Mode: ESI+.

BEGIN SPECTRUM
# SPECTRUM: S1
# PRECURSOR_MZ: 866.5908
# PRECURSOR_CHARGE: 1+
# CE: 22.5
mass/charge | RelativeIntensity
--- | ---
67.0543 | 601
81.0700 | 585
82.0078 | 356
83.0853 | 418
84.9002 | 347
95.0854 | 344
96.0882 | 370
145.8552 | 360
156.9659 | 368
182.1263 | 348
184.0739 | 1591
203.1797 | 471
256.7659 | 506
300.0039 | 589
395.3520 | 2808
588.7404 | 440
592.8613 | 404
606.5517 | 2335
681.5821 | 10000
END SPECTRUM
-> Fragments are those of a phosphatidylserine. Mass fits PS 42:5, C48H84NO10P, as [M+H]+. RT 537 s.
Peak formulas, by exact mass: 67.0543: C5H7+; 81.0700: C6H9+; 83.0853: C6H11+; 203.1797: C15H23+; 395.3520: C25H47O3+

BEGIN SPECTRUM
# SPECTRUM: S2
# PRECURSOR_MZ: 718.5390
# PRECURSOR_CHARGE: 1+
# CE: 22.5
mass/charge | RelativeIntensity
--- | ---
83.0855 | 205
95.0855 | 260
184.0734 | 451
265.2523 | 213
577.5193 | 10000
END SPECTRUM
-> Fragments are those of a phosphatidylethanolamine. Mass fits PE 34:1, C39H76NO8P, as [M+H]+. RT 542 s.
Peak formulas, by exact mass: 577.5193: C37H69O4+

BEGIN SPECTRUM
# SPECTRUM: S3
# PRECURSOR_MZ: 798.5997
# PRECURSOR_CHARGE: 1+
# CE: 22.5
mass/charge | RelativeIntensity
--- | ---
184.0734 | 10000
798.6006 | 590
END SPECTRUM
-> Tentative composition C45H85NO8P+. RT 540 s.
Peak formulas, by exact mass: 184.0734: C5H15NO4P+; 798.6006: C45H85NO8P+ precursor

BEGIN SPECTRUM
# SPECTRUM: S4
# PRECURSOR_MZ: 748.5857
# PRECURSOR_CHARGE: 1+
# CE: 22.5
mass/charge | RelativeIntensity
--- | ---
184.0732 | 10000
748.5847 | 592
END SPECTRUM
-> Likely formula C41H82NO8P ([M+H]+, ion C41H83NO8P+). Likely class: Glycerophospholipids. Confidence 0.98. RT 537 s.
Peak formulas, by exact mass: 184.0732: C5H15NO4P+; 748.5847: C41H83NO8P+ precursor

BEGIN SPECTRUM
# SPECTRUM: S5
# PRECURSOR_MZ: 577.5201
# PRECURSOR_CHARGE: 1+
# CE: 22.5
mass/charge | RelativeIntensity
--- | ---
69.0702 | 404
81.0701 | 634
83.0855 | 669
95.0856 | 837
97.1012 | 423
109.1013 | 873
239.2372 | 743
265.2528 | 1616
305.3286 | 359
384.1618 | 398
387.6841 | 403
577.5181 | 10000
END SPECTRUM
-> Likely formula C37H70O5 ([M+H-H2O]+, ion C37H69O4+). Confidence 0.94. RT 535 s.
Peak formulas, by exact mass: 69.0702: C5H9+; 81.0701: C6H9+; 83.0855: C6H11+; 95.0856: C7H11+; 97.1012: C7H13+; 109.1013: C8H13+; 239.2372: C16H31O+; 265.2528: C18H33O+; 577.5181: C37H69O4+ precursor

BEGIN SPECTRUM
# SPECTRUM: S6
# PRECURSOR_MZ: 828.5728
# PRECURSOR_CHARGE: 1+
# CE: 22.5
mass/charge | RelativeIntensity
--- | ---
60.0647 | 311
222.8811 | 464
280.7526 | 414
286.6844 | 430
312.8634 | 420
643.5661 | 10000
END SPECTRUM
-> Fragments are those of a phosphatidylserine. Mass fits PS 39:3, C45H82NO10P, as [M+H]+. RT 538 s.
Peak formulas, by exact mass: 643.5661: C42H75O4+

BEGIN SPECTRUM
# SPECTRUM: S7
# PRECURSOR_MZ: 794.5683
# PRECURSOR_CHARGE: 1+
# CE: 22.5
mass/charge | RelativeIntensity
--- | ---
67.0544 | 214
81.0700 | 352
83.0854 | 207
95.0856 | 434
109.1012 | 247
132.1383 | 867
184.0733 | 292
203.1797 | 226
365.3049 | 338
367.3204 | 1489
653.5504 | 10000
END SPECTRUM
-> [M+H]+ of PE 40:5, C45H80NO8P (rule-based lipid annotation). RT 546 s.
Peak formulas, by exact mass: 95.0856: C7H11+; 132.1383: C7H18NO+; 367.3204: C23H43O3+; 653.5504: C43H73O4+

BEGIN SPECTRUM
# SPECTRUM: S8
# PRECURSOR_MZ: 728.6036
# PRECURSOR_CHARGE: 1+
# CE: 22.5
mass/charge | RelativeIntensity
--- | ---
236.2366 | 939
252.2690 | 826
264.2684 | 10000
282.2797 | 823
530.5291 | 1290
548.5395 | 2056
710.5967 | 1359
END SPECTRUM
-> Head-group and chain ions give hexosylceramide: HexCer 18:1;O2/18:0, C42H81NO8, [M+H]+. RT 537 s.
Peak formulas, by exact mass: 236.2366: C16H30N+; 252.2690: C17H34N+; 264.2684: C18H34N+; 282.2797: C18H36NO+; 530.5291: C36H68NO+; 548.5395: C36H70NO2+; 710.5967: C42H80NO7+ loss of H2O

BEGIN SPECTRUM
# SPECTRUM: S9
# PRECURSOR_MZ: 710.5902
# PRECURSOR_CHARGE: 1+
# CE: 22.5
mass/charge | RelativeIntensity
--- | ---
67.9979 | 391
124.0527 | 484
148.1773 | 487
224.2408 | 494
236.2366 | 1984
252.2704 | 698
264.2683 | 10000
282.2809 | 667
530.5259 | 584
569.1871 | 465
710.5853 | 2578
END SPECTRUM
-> Likely formula C42H81NO8 ([M+H-H2O]+, ion C42H80NO7+). Confidence 0.94. RT 539 s.
Peak formulas, by exact mass: 236.2366: C16H30N+; 264.2683: C18H34N+; 710.5853: C42H80NO7+ precursor

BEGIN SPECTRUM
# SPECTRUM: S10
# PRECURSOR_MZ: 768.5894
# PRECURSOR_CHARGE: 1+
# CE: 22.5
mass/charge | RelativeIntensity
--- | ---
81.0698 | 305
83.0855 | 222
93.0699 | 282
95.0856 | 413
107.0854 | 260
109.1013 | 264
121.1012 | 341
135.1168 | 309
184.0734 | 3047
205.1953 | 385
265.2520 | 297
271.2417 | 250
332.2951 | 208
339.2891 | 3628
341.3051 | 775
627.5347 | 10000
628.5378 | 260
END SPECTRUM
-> Likely formula C44H82NO7P ([M+H]+, ion C44H83NO7P+). Confidence 0.90. RT 538 s.
Peak formulas, by exact mass: 95.0856: C7H11+; 184.0734: C5H15NO4P+; 339.2891: C21H39O3+; 341.3051: C21H41O3+; 627.5347: C41H71O4+

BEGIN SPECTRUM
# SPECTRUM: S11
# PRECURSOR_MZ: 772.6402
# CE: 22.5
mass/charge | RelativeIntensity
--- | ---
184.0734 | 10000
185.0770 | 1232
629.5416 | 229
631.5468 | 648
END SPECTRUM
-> Unknown. RT 545 s.

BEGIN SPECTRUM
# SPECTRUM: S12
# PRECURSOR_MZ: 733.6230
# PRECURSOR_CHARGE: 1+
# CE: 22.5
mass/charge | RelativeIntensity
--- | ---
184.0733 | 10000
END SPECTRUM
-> Likely formula C41H85N2O6P ([M+H]+, ion C41H86N2O6P+). Confidence 0.91. RT 535 s.
Peak formulas, by exact mass: 184.0733: C5H15NO4P+

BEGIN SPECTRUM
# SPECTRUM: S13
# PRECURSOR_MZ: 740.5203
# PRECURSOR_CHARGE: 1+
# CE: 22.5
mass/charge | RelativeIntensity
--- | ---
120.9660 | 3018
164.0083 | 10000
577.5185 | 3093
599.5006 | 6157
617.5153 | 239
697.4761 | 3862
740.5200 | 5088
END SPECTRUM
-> Likely formula C39H76NO8P ([M+Na]+, ion C39H76NNaO8P+). Confidence 0.92. RT 536 s.
Peak formulas, by exact mass: 164.0083: C2H8NNaO4P+; 599.5006: C37H68NaO4+; 697.4761: C37H71NaO8P+ loss of C2H5N; 740.5200: C39H76NNaO8P+ precursor

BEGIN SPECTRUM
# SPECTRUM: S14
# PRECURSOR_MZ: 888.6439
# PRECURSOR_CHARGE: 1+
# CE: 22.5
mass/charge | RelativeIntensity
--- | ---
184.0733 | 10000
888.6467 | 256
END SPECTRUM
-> phosphatidylcholine; PC 44:7; C52H90NO8P; [M+H]+. RT 534 s.
Peak formulas, by exact mass: 184.0733: C5H15NO4P+; 888.6467: C52H91NO8P+ precursor

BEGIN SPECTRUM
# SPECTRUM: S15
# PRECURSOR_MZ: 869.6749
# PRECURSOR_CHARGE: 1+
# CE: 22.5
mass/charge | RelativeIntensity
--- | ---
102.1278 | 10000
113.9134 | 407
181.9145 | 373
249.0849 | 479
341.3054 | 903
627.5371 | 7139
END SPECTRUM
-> Not annotated. RT 544 s.

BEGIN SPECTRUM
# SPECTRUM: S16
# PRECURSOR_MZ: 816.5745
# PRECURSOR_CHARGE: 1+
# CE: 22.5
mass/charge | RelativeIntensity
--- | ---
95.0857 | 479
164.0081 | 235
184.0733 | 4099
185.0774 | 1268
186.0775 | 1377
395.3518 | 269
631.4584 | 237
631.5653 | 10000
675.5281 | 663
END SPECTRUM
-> Fragments are those of a phosphatidylserine. Mass fits PS 38:2, C44H82NO10P, as [M+H]+. RT 542 s.
Peak formulas, by exact mass: 95.0857: C7H11+; 631.5653: C41H75O4+

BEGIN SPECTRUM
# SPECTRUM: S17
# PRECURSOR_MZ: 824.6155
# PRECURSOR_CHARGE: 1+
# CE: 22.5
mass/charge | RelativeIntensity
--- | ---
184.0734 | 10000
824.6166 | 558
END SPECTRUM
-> Likely formula C47H86NO8P ([M+H]+, ion C47H87NO8P+). Confidence 1.00. RT 542 s.
Peak formulas, by exact mass: 184.0734: C5H15NO4P+; 824.6166: C47H87NO8P+ precursor

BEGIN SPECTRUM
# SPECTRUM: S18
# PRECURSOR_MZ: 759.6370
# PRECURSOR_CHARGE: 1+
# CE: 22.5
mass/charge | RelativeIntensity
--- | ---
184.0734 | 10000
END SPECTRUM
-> [M+H]+ of SM 38:1;O2, C43H87N2O6P. Confidence 1.00. RT 539 s.
Peak formulas, by exact mass: 184.0734: C5H15NO4P+

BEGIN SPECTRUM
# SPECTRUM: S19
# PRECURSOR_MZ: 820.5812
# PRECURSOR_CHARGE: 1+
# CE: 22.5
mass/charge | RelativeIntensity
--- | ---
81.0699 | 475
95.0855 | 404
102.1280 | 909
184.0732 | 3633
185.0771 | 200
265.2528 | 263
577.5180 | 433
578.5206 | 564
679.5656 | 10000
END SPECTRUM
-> Ion formula C47H83NO8P+; adduct and structure open. Confidence 0.98. RT 537 s.
Peak formulas, by exact mass: 81.0699: C6H9+; 95.0855: C7H11+; 102.1280: C6H16N+; 184.0732: C5H15NO4P+; 577.5180: C37H69O4+; 679.5656: C45H75O4+

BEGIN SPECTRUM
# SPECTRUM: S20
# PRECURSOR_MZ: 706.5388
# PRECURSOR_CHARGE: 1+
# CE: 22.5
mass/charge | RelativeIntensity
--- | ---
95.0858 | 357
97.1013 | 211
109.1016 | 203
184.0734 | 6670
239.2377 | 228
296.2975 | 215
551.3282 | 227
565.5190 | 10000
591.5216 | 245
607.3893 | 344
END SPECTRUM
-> Level 4: C38H77NO8P+. RT 547 s.
Peak formulas, by exact mass: 184.0734: C5H15NO4P+; 565.5190: C36H69O4+

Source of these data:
Species: Homo sapiens
MS platform: Thermo Q Exactive Orbitrap
Run details: strain: HepG2; time: 24 h; treatment: untreated control; method: Reversed phase; Acquity CSH C18 (100 x 2.1mm, 1.7um); material: HepG2 cells
Data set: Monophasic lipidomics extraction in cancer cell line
